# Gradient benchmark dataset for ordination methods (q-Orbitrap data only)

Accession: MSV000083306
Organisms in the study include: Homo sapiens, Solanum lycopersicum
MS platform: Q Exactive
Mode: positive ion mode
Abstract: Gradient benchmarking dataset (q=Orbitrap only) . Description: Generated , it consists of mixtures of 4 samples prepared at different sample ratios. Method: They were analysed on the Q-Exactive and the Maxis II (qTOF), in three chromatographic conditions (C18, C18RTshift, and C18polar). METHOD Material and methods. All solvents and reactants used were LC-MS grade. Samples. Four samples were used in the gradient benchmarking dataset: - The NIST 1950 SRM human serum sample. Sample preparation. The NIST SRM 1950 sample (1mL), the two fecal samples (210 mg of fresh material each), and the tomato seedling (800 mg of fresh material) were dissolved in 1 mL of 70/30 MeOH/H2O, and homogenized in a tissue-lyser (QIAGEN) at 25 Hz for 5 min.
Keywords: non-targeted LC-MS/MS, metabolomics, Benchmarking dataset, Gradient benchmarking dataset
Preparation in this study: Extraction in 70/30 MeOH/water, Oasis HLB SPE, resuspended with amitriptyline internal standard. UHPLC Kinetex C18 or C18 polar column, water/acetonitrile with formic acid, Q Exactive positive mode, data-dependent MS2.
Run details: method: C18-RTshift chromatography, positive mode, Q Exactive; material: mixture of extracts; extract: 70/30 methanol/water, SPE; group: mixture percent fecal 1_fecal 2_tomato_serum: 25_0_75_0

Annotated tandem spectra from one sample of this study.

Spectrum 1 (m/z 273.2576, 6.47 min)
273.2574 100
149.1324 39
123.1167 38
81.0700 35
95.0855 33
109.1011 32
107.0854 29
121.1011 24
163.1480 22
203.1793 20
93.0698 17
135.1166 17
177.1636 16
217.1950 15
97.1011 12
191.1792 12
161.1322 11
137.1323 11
The ion is C20H33+. Estimated probability 1.00.
Peak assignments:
  m/z 81.0700 C6H9+
  m/z 93.0698 C7H9+
  m/z 95.0855 C7H11+
  m/z 97.1011 C7H13+
  m/z 107.0854 C8H11+
  m/z 109.1011 C8H13+
  m/z 137.1323 C10H17+
  m/z 149.1324 C11H17+
  m/z 161.1322 C12H17+
  m/z 163.1480 C12H19+
  m/z 177.1636 C13H21+
  m/z 191.1792 C14H23+
  m/z 203.1793 C15H23+
  m/z 217.1950 C16H25+
  m/z 273.2574 C20H33+ (precursor)

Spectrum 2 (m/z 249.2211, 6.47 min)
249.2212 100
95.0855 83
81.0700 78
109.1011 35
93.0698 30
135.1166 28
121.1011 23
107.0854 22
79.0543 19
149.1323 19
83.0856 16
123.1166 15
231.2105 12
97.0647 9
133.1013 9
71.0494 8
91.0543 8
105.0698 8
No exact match. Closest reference: FA 16:1 ([M+H-H2O]+ 237.2213), shifted by +12.0000 (+C). That gives C17H29O+. Treat the relationship as a lead only.
Peak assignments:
  m/z 71.0494 C4H7O+
  m/z 79.0543 C6H7+
  m/z 81.0700 C6H9+
  m/z 83.0856 C6H11+
  m/z 91.0543 C7H7+
  m/z 93.0698 C7H9+
  m/z 95.0855 C7H11+
  m/z 97.0647 C6H9O+
  m/z 105.0698 C8H9+
  m/z 107.0854 C8H11+
  m/z 109.1011 C8H13+
  m/z 149.1323 C11H17+
  m/z 231.2105 C17H27+
  m/z 249.2212 C17H29O+ (precursor)

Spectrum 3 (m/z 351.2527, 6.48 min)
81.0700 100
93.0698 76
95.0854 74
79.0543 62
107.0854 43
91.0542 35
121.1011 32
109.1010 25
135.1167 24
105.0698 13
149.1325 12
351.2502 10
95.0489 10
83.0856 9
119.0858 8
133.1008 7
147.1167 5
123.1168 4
The ion is C21H35O4+. Estimated probability 0.96.
Peak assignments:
  m/z 79.0543 C6H7+
  m/z 81.0700 C6H9+
  m/z 83.0856 C6H11+
  m/z 91.0542 C7H7+
  m/z 93.0698 C7H9+
  m/z 95.0489 C6H7O+
  m/z 95.0854 C7H11+
  m/z 105.0698 C8H9+
  m/z 107.0854 C8H11+
  m/z 109.1010 C8H13+
  m/z 119.0858 C9H11+
  m/z 149.1325 C11H17+
  m/z 351.2502 C21H35O4+ (precursor)

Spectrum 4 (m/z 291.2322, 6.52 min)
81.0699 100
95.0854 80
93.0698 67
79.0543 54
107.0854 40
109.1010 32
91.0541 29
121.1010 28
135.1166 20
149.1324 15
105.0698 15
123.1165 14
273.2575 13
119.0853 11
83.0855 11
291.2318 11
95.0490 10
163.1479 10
The ion is C19H31O2+. Class: Fatty Acyls. May be an in-source fragment. Estimated probability 1.00.
Peak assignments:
  m/z 79.0543 C6H7+
  m/z 81.0699 C6H9+
  m/z 83.0855 C6H11+
  m/z 91.0541 C7H7+
  m/z 93.0698 C7H9+
  m/z 95.0490 C6H7O+
  m/z 95.0854 C7H11+
  m/z 105.0698 C8H9+
  m/z 107.0854 C8H11+
  m/z 109.1010 C8H13+
  m/z 119.0853 C9H11+
  m/z 149.1324 C11H17+
  m/z 163.1479 C12H19+
  m/z 291.2318 C19H31O2+ (precursor)

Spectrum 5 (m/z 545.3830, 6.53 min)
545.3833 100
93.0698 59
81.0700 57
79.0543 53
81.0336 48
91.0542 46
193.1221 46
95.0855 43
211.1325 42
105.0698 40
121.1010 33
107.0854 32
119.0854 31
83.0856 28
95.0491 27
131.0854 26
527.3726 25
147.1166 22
The ion is C33H53O6+. Estimated probability 0.94.
Peak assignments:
  m/z 79.0543 C6H7+
  m/z 81.0336 C5H5O+
  m/z 81.0700 C6H9+
  m/z 83.0856 C6H11+
  m/z 91.0542 C7H7+
  m/z 93.0698 C7H9+
  m/z 95.0491 C6H7O+
  m/z 95.0855 C7H11+
  m/z 105.0698 C8H9+
  m/z 107.0854 C8H11+
  m/z 119.0854 C9H11+
  m/z 131.0854 C10H11+
  m/z 193.1221 C12H17O2+
  m/z 211.1325 C12H19O3+
  m/z 527.3726 C33H51O5+
  m/z 545.3833 C33H53O6+ (precursor)

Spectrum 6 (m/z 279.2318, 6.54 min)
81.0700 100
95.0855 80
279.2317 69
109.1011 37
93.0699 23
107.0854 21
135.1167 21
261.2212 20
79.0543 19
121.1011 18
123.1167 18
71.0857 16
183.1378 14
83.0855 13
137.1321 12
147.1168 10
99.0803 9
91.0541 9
The ion is C18H31O2+. Class: Fatty Acyls. Estimated probability 1.00.
Peak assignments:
  m/z 71.0857 C5H11+
  m/z 79.0543 C6H7+
  m/z 81.0700 C6H9+
  m/z 83.0855 C6H11+
  m/z 91.0541 C7H7+
  m/z 93.0699 C7H9+
  m/z 95.0855 C7H11+
  m/z 99.0803 C6H11O+
  m/z 107.0854 C8H11+
  m/z 109.1011 C8H13+
  m/z 137.1321 C10H17+
  m/z 183.1378 C11H19O2+
  m/z 261.2212 C18H29O+
  m/z 279.2317 C18H31O2+ (precursor)

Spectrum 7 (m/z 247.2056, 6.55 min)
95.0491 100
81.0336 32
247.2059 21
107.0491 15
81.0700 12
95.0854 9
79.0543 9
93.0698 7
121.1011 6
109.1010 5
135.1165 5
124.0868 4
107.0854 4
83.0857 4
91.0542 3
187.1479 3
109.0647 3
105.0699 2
The ion is C17H27O+. May be an in-source fragment. Estimated probability 0.99.
Peak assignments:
  m/z 79.0543 C6H7+
  m/z 81.0336 C5H5O+
  m/z 81.0700 C6H9+
  m/z 83.0857 C6H11+
  m/z 93.0698 C7H9+
  m/z 95.0491 C6H7O+
  m/z 95.0854 C7H11+
  m/z 107.0491 C7H7O+
  m/z 107.0854 C8H11+
  m/z 109.1010 C8H13+
  m/z 247.2059 C17H27O+ (precursor)

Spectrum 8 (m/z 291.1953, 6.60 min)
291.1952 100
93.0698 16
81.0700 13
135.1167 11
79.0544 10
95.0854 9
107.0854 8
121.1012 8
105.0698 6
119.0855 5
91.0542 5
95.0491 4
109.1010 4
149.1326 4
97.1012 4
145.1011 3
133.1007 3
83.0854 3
The ion is C18H27O3+. Estimated probability 1.00.
Peak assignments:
  m/z 79.0544 C6H7+
  m/z 81.0700 C6H9+
  m/z 83.0854 C6H11+
  m/z 91.0542 C7H7+
  m/z 93.0698 C7H9+
  m/z 95.0491 C6H7O+
  m/z 95.0854 C7H11+
  m/z 97.1012 C7H13+
  m/z 105.0698 C8H9+
  m/z 107.0854 C8H11+
  m/z 109.1010 C8H13+
  m/z 119.0855 C9H11+
  m/z 145.1011 C11H13+
  m/z 149.1326 C11H17+
  m/z 291.1952 C18H27O3+ (precursor)

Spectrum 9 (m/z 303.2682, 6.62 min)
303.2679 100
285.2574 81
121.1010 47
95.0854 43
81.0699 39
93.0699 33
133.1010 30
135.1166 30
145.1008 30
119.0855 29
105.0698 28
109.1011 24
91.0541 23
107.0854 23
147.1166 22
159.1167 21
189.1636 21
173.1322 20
The ion is C21H35O+. Estimated probability 1.00.
Peak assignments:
  m/z 81.0699 C6H9+
  m/z 91.0541 C7H7+
  m/z 93.0699 C7H9+
  m/z 95.0854 C7H11+
  m/z 105.0698 C8H9+
  m/z 107.0854 C8H11+
  m/z 109.1011 C8H13+
  m/z 119.0855 C9H11+
  m/z 145.1008 C11H13+
  m/z 159.1167 C12H15+
  m/z 173.1322 C13H17+
  m/z 189.1636 C14H21+
  m/z 285.2574 C21H33+
  m/z 303.2679 C21H35O+ (precursor)

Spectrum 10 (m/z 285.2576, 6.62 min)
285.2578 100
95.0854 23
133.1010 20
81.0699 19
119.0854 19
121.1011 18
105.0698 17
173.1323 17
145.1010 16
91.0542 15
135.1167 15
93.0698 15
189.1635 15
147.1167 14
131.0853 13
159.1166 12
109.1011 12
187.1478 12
The ion is C21H33+. Estimated probability 1.00. May be an in-source fragment of 9.
Peak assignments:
  m/z 81.0699 C6H9+
  m/z 91.0542 C7H7+
  m/z 93.0698 C7H9+
  m/z 95.0854 C7H11+
  m/z 105.0698 C8H9+
  m/z 109.1011 C8H13+
  m/z 119.0854 C9H11+
  m/z 131.0853 C10H11+
  m/z 145.1010 C11H13+
  m/z 159.1166 C12H15+
  m/z 173.1323 C13H17+
  m/z 187.1478 C14H19+
  m/z 189.1635 C14H21+
  m/z 285.2578 C21H33+ (precursor)

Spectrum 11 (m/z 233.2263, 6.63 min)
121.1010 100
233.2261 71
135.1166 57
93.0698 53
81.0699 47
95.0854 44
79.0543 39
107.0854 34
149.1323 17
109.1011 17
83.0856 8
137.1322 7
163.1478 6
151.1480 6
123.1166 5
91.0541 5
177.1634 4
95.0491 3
The ion is C17H29+. Estimated probability 1.00.
Peak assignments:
  m/z 79.0543 C6H7+
  m/z 81.0699 C6H9+
  m/z 83.0856 C6H11+
  m/z 91.0541 C7H7+
  m/z 93.0698 C7H9+
  m/z 95.0854 C7H11+
  m/z 107.0854 C8H11+
  m/z 109.1011 C8H13+
  m/z 137.1322 C10H17+
  m/z 149.1323 C11H17+
  m/z 151.1480 C11H19+
  m/z 163.1478 C12H19+
  m/z 233.2261 C17H29+ (precursor)

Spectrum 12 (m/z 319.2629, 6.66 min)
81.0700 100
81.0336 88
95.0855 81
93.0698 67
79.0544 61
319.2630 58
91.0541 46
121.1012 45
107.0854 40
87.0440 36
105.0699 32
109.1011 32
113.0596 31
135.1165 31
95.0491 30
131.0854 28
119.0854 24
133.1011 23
The ion is C21H35O2+. Estimated probability 1.00.
Peak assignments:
  m/z 79.0544 C6H7+
  m/z 81.0336 C5H5O+
  m/z 81.0700 C6H9+
  m/z 87.0440 C4H7O2+
  m/z 91.0541 C7H7+
  m/z 93.0698 C7H9+
  m/z 95.0491 C6H7O+
  m/z 95.0855 C7H11+
  m/z 105.0699 C8H9+
  m/z 107.0854 C8H11+
  m/z 109.1011 C8H13+
  m/z 113.0596 C6H9O2+
  m/z 119.0854 C9H11+
  m/z 131.0854 C10H11+
  m/z 319.2630 C21H35O2+ (precursor)

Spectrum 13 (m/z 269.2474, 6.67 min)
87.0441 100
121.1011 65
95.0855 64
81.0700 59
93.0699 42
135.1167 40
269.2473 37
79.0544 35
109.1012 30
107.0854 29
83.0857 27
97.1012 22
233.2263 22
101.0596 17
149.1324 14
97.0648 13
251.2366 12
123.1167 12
The ion is C17H33O2+. Estimated probability 1.00.
Peak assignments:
  m/z 79.0544 C6H7+
  m/z 81.0700 C6H9+
  m/z 83.0857 C6H11+
  m/z 87.0441 C4H7O2+
  m/z 93.0699 C7H9+
  m/z 95.0855 C7H11+
  m/z 97.0648 C6H9O+
  m/z 97.1012 C7H13+
  m/z 101.0596 C5H9O2+
  m/z 107.0854 C8H11+
  m/z 109.1012 C8H13+
  m/z 233.2263 C17H29+
  m/z 251.2366 C17H31O+
  m/z 269.2473 C17H33O2+ (precursor)

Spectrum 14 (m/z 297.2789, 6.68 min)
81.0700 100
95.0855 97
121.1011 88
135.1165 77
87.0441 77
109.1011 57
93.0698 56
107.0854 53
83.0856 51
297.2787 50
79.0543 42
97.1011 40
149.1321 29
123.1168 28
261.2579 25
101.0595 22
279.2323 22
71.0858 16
C19H37O2+; most likely C19H36O2 as [M+H]+. No structure assigned. Estimated probability 0.78.
Peak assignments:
  m/z 71.0858 C5H11+
  m/z 79.0543 C6H7+
  m/z 81.0700 C6H9+
  m/z 83.0856 C6H11+
  m/z 87.0441 C4H7O2+
  m/z 93.0698 C7H9+
  m/z 95.0855 C7H11+
  m/z 97.1011 C7H13+
  m/z 101.0595 C5H9O2+
  m/z 107.0854 C8H11+
  m/z 109.1011 C8H13+
  m/z 149.1321 C11H17+
  m/z 261.2579 C19H33+
  m/z 297.2787 C19H37O2+ (precursor)

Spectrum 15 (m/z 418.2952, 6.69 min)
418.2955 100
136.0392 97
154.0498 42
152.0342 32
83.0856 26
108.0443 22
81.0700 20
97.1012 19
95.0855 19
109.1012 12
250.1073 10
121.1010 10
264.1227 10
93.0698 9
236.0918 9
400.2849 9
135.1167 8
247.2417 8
The ion is C25H40NO4+. Estimated probability 1.00.
Peak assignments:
  m/z 81.0700 C6H9+
  m/z 83.0856 C6H11+
  m/z 93.0698 C7H9+
  m/z 95.0855 C7H11+
  m/z 97.1012 C7H13+
  m/z 108.0443 C6H6NO+
  m/z 109.1012 C8H13+
  m/z 136.0392 C7H6NO2+
  m/z 152.0342 C7H6NO3+
  m/z 154.0498 C7H8NO3+
  m/z 236.0918 C12H14NO4+
  m/z 247.2417 C18H31+
  m/z 250.1073 C13H16NO4+
  m/z 264.1227 C14H18NO4+
  m/z 400.2849 C25H38NO3+
  m/z 418.2955 C25H40NO4+ (precursor)

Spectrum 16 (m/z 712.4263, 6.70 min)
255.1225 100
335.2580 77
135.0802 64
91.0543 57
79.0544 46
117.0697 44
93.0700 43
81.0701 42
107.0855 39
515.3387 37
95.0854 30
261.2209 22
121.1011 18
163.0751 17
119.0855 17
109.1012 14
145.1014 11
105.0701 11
The ion is C37H62NO12+. Estimated probability 0.95.
Peak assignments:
  m/z 79.0544 C6H7+
  m/z 81.0701 C6H9+
  m/z 91.0543 C7H7+
  m/z 93.0700 C7H9+
  m/z 95.0854 C7H11+
  m/z 105.0701 C8H9+
  m/z 107.0855 C8H11+
  m/z 109.1012 C8H13+
  m/z 117.0697 C9H9+
  m/z 119.0855 C9H11+
  m/z 135.0802 C9H11O+
  m/z 145.1014 C11H13+
  m/z 163.0751 C10H11O2+
  m/z 255.1225 C13H19O5+
  m/z 261.2209 C18H29O+
  m/z 335.2580 C21H35O3+
  m/z 515.3387 C34H45NO3+•

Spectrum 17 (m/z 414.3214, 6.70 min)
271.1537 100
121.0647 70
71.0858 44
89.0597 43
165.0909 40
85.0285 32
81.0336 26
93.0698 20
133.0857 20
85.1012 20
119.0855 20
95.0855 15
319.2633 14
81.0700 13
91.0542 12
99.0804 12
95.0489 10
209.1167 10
C23H44NO5+; most likely C23H40O5 as [M+NH4]+. No structure assigned. Estimated probability 0.93.
Peak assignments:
  m/z 71.0858 C5H11+
  m/z 81.0336 C5H5O+
  m/z 81.0700 C6H9+
  m/z 85.0285 C4H5O2+
  m/z 85.1012 C6H13+
  m/z 91.0542 C7H7+
  m/z 93.0698 C7H9+
  m/z 95.0489 C6H7O+
  m/z 95.0855 C7H11+
  m/z 99.0804 C6H11O+
  m/z 119.0855 C9H11+
  m/z 121.0647 C8H9O+
  m/z 165.0909 C10H13O2+
  m/z 209.1167 C12H17O3+
  m/z 271.1537 C14H23O5+
  m/z 319.2633 C21H35O2+
Chance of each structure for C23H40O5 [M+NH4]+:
  CCCCCCC(C)(C)c1ccc(OCCOCCOCCOCCO)cc1 0.30
  nonoxynol 4, CCCCCCCCCc1ccc(OCCOCCOCCOCCO)cc1 0.19
  none of these 0.51

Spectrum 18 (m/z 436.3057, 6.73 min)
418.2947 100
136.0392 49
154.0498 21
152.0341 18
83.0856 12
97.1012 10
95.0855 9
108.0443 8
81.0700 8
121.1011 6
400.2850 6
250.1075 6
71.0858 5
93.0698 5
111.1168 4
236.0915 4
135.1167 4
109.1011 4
The ion is C25H42NO5+. Estimated probability 1.00.
Peak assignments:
  m/z 71.0858 C5H11+
  m/z 81.0700 C6H9+
  m/z 83.0856 C6H11+
  m/z 93.0698 C7H9+
  m/z 95.0855 C7H11+
  m/z 97.1012 C7H13+
  m/z 108.0443 C6H6NO+
  m/z 109.1011 C8H13+
  m/z 111.1168 C8H15+
  m/z 136.0392 C7H6NO2+
  m/z 152.0341 C7H6NO3+
  m/z 154.0498 C7H8NO3+
  m/z 236.0915 C12H14NO4+
  m/z 250.1075 C13H16NO4+
  m/z 400.2850 C25H38NO3+
  m/z 418.2947 C25H40NO4+

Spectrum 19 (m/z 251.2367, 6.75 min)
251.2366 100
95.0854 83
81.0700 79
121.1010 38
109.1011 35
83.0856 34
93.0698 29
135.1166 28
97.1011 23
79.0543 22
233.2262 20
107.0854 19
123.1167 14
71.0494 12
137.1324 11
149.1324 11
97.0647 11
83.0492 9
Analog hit: FA 16:1 | [M+H-H2O]+ | delta +14.0157 | +CH2. That gives C17H31O+. Probably one more CH2 (methylated form or homolog); the site is not known. The scaffold is a hypothesis.
Peak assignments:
  m/z 71.0494 C4H7O+
  m/z 79.0543 C6H7+
  m/z 81.0700 C6H9+
  m/z 83.0492 C5H7O+
  m/z 83.0856 C6H11+
  m/z 93.0698 C7H9+
  m/z 95.0854 C7H11+
  m/z 97.0647 C6H9O+
  m/z 97.1011 C7H13+
  m/z 107.0854 C8H11+
  m/z 109.1011 C8H13+
  m/z 137.1324 C10H17+
  m/z 149.1324 C11H17+
  m/z 233.2262 C17H29+
  m/z 251.2366 C17H31O+ (precursor)

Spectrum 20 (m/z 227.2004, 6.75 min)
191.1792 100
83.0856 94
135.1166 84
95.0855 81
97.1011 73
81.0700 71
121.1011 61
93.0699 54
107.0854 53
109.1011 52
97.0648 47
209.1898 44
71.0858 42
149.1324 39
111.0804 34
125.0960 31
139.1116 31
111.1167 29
C14H27O2+; most likely C14H26O2 as [M+H]+. No structure assigned. Estimated probability 0.95.
Peak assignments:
  m/z 71.0858 C5H11+
  m/z 81.0700 C6H9+
  m/z 83.0856 C6H11+
  m/z 93.0699 C7H9+
  m/z 95.0855 C7H11+
  m/z 97.0648 C6H9O+
  m/z 97.1011 C7H13+
  m/z 107.0854 C8H11+
  m/z 109.1011 C8H13+
  m/z 111.0804 C7H11O+
  m/z 111.1167 C8H15+
  m/z 125.0960 C8H13O+
  m/z 139.1116 C9H15O+
  m/z 149.1324 C11H17+
  m/z 191.1792 C14H23+
  m/z 209.1898 C14H25O+
Chance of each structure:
  delta-Tetradecalactone, CCCCCCCCCC1CCCC(=O)O1 as [M+H]+ 0.14
  gamma-Tetradecalactone, CCCCCCCCCCC1CCC(=O)O1 as [M+H]+ 0.07
  hydroxytetradecanoate, CCCCCCCCCCCC(O)CC(=O)O as [M+H-H2O]+ 0.06
  none of these 0.73

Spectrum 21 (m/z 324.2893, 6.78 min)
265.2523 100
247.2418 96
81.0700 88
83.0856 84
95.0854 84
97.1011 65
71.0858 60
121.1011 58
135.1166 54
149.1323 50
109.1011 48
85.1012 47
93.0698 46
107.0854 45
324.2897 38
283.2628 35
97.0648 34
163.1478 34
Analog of FA 18:1 amide; mass difference +42.0106, +C2H2O. Likely C20H37NO2, observed as [M+H]+. Treat the relationship as a lead only.
Peak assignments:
  m/z 71.0858 C5H11+
  m/z 81.0700 C6H9+
  m/z 83.0856 C6H11+
  m/z 85.1012 C6H13+
  m/z 93.0698 C7H9+
  m/z 95.0854 C7H11+
  m/z 97.0648 C6H9O+
  m/z 97.1011 C7H13+
  m/z 107.0854 C8H11+
  m/z 109.1011 C8H13+
  m/z 149.1323 C11H17+
  m/z 163.1478 C12H19+
  m/z 247.2418 C18H31+
  m/z 265.2523 C18H33O+
  m/z 324.2897 C20H38NO2+ (precursor)

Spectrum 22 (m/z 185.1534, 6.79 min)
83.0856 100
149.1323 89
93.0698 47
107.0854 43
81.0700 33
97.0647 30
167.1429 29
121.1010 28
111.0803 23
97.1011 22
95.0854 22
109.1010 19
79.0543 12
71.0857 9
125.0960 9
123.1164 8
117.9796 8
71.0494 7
Neutral formula C11H20O2 ([M+H]+); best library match delta-Undecalactone, SMILES CCCCCCC1CCCC(=O)O1. Alternative with the same formula: gamma-Undecalactone (CCCCCCCC1CCC(=O)O1).
Peak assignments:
  m/z 81.0700 C6H9+
  m/z 83.0856 C6H11+
  m/z 93.0698 C7H9+
  m/z 95.0854 C7H11+
  m/z 97.0647 C6H9O+
  m/z 107.0854 C8H11+
  m/z 109.1010 C8H13+
  m/z 111.0803 C7H11O+
  m/z 125.0960 C8H13O+
  m/z 149.1323 C11H17+
  m/z 167.1429 C11H19O+

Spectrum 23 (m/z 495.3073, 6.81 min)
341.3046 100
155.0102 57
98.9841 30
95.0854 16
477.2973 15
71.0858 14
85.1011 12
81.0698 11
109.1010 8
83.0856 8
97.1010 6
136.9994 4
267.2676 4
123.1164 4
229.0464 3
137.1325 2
The ion is C24H48O8P+. Class: Glycerophospholipids. Estimated probability 0.93.
Peak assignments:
  m/z 71.0858 C5H11+
  m/z 81.0698 C6H9+
  m/z 83.0856 C6H11+
  m/z 85.1011 C6H13+
  m/z 95.0854 C7H11+
  m/z 97.1010 C7H13+
  m/z 98.9841 H4O4P+
  m/z 109.1010 C8H13+
  m/z 155.0102 C3H8O5P+
  m/z 341.3046 C21H41O3+
  m/z 477.2973 C24H46O7P+

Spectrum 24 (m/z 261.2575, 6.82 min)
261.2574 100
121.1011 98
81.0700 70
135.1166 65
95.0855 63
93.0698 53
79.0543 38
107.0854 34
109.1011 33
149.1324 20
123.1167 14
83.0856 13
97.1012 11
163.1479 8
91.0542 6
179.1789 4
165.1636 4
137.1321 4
The ion is C19H33+. Estimated probability 1.00.
Peak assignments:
  m/z 79.0543 C6H7+
  m/z 81.0700 C6H9+
  m/z 83.0856 C6H11+
  m/z 91.0542 C7H7+
  m/z 93.0698 C7H9+
  m/z 95.0855 C7H11+
  m/z 97.1012 C7H13+
  m/z 107.0854 C8H11+
  m/z 109.1011 C8H13+
  m/z 149.1324 C11H17+
  m/z 163.1479 C12H19+
  m/z 165.1636 C12H21+
  m/z 179.1789 C13H23+
  m/z 261.2574 C19H33+ (precursor)

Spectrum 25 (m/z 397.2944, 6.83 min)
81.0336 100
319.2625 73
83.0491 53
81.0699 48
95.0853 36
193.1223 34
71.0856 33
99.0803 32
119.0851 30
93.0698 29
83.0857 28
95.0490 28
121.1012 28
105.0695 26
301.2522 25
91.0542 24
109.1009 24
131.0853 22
Tentative composition C23H41O5+. Estimated probability 0.82.
Peak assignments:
  m/z 71.0856 C5H11+
  m/z 81.0336 C5H5O+
  m/z 81.0699 C6H9+
  m/z 83.0491 C5H7O+
  m/z 83.0857 C6H11+
  m/z 91.0542 C7H7+
  m/z 93.0698 C7H9+
  m/z 95.0490 C6H7O+
  m/z 95.0853 C7H11+
  m/z 99.0803 C6H11O+
  m/z 105.0695 C8H9+
  m/z 109.1009 C8H13+
  m/z 119.0851 C9H11+
  m/z 131.0853 C10H11+
  m/z 193.1223 C12H17O2+
  m/z 301.2522 C21H33O+
  m/z 319.2625 C21H35O2+

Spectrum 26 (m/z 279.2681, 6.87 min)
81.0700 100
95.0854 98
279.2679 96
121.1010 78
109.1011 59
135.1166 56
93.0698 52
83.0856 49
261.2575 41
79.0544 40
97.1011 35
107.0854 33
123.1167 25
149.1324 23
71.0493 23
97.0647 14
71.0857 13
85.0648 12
The ion is C19H35O+. Estimated probability 1.00.
Peak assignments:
  m/z 71.0493 C4H7O+
  m/z 71.0857 C5H11+
  m/z 79.0544 C6H7+
  m/z 81.0700 C6H9+
  m/z 83.0856 C6H11+
  m/z 85.0648 C5H9O+
  m/z 93.0698 C7H9+
  m/z 95.0854 C7H11+
  m/z 97.0647 C6H9O+
  m/z 97.1011 C7H13+
  m/z 107.0854 C8H11+
  m/z 109.1011 C8H13+
  m/z 149.1324 C11H17+
  m/z 261.2575 C19H33+
  m/z 279.2679 C19H35O+ (precursor)

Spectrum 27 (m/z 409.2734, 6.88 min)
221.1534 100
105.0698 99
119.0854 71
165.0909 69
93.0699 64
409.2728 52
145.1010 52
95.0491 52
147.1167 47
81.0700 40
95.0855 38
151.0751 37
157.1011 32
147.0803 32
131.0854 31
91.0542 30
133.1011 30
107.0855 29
C27H37O3+; most likely C27H36O3 as [M+H]+. No structure assigned. Estimated probability 0.82.
Peak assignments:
  m/z 81.0700 C6H9+
  m/z 91.0542 C7H7+
  m/z 93.0699 C7H9+
  m/z 95.0491 C6H7O+
  m/z 95.0855 C7H11+
  m/z 105.0698 C8H9+
  m/z 107.0855 C8H11+
  m/z 119.0854 C9H11+
  m/z 131.0854 C10H11+
  m/z 145.1010 C11H13+
  m/z 147.0803 C10H11O+
  m/z 151.0751 C9H11O2+
  m/z 157.1011 C12H13+
  m/z 165.0909 C10H13O2+
  m/z 221.1534 C14H21O2+
  m/z 409.2728 C27H37O3+ (precursor)
Chance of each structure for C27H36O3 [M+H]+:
  Apo-10'-violaxanthal, CC(C=CC=O)=CC=CC=C(C)C=CC=C(C)C=CC12OC1(C)CC(O)CC2(C)C 0.14
  CC(C=CC=O)=CC=CC=C(C)C=CC=C(C)C1C=C2C(C)(C)CC(O)CC2(C)O1 (in silico) 0.05
  CC(=O)CCCC(C)(C)C(=O)C=CC(C)=CC=CC(C)=CC=CC=C(C)C=CC=O 0.03
  none of these 0.78

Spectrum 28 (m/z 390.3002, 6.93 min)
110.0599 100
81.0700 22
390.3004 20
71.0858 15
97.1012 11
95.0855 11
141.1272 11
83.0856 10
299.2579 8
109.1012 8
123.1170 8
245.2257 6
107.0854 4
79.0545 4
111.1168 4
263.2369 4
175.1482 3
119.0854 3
C24H40NO3+; most likely C24H39NO3 as [M+H]+. No structure assigned. Estimated probability 0.99.
Peak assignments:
  m/z 71.0858 C5H11+
  m/z 79.0545 C6H7+
  m/z 81.0700 C6H9+
  m/z 83.0856 C6H11+
  m/z 95.0855 C7H11+
  m/z 97.1012 C7H13+
  m/z 107.0854 C8H11+
  m/z 109.1012 C8H13+
  m/z 110.0599 C6H8NO+
  m/z 141.1272 C9H17O+
  m/z 245.2257 C18H29+
  m/z 299.2579 C18H35O3+
  m/z 390.3004 C24H40NO3+ (precursor)

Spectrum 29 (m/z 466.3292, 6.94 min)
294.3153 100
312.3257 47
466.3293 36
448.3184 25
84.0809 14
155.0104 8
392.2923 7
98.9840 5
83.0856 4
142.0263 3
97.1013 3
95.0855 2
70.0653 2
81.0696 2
C23H49NO6P+; most likely C23H48NO6P as [M+H]+. No structure assigned. Estimated probability 0.96.
Peak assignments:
  m/z 84.0809 C5H10N+
  m/z 98.9840 H4O4P+
  m/z 155.0104 C3H8O5P+
  m/z 294.3153 C20H40N+
  m/z 312.3257 C20H42NO+
  m/z 392.2923 C20H43NO4P+
  m/z 448.3184 C23H47NO5P+
  m/z 466.3293 C23H49NO6P+ (precursor)
